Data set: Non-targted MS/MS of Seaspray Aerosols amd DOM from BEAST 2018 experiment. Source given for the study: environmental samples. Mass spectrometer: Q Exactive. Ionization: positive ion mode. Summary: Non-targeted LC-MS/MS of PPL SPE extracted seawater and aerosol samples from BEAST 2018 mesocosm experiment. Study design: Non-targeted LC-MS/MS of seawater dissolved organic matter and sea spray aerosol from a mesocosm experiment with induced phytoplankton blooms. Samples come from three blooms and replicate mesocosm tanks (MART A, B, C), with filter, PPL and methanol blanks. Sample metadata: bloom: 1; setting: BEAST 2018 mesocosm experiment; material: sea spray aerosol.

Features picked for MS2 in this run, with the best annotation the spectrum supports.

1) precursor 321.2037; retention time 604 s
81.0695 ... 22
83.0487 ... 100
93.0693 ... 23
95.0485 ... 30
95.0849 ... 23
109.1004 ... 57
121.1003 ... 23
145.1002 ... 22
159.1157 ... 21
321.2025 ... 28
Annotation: The ion is C19H29O4+. Estimated probability 1.00.
Peaks:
  m/z 81.0695 C6H9+
  m/z 83.0487 C5H7O+
  m/z 93.0693 C7H9+
  m/z 95.0485 C6H7O+
  m/z 95.0849 C7H11+
  m/z 109.1004 C8H13+
  m/z 121.1003 C9H13+
  m/z 145.1002 C11H13+
  m/z 159.1157 C12H15+
  m/z 321.2025 C19H29O4+ (precursor)

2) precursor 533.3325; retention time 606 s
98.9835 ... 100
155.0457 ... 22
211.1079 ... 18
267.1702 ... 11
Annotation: The ion is C24H55O8P2+. Likely class: Organic phosphoric acids and derivatives. Estimated probability 0.99.
Candidates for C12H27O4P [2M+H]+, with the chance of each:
  0.30 Tributyl phosphate, CCCCOP(=O)(OCCCC)OCCCC
  0.09 Triisobutyl phosphate, CC(C)COP(=O)(OCC(C)C)OCC(C)C
  0.61 not listed
Peaks:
  m/z 98.9835 H4O4P+
  m/z 155.0457 C4H12O4P+
  m/z 211.1079 C8H20O4P+
  m/z 267.1702 C12H28O4P+

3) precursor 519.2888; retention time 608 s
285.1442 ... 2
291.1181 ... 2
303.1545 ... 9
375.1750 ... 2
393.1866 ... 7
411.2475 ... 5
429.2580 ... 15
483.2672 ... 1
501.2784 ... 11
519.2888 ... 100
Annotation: C27H44NaO8+; most likely C27H44O8 as [M+Na]+. No structure assigned. Estimated probability 0.98.
Peaks:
  m/z 285.1442 C16H22NaO3+
  m/z 291.1181 C14H20NaO5+
  m/z 303.1545 C16H24NaO4+
  m/z 375.1750 C19H28NaO6+
  m/z 393.1866 C19H30NaO7+
  m/z 411.2475 C24H36NaO4+
  m/z 429.2580 C24H38NaO5+
  m/z 501.2784 C27H42NaO7+
  m/z 519.2888 C27H44NaO8+ (precursor)
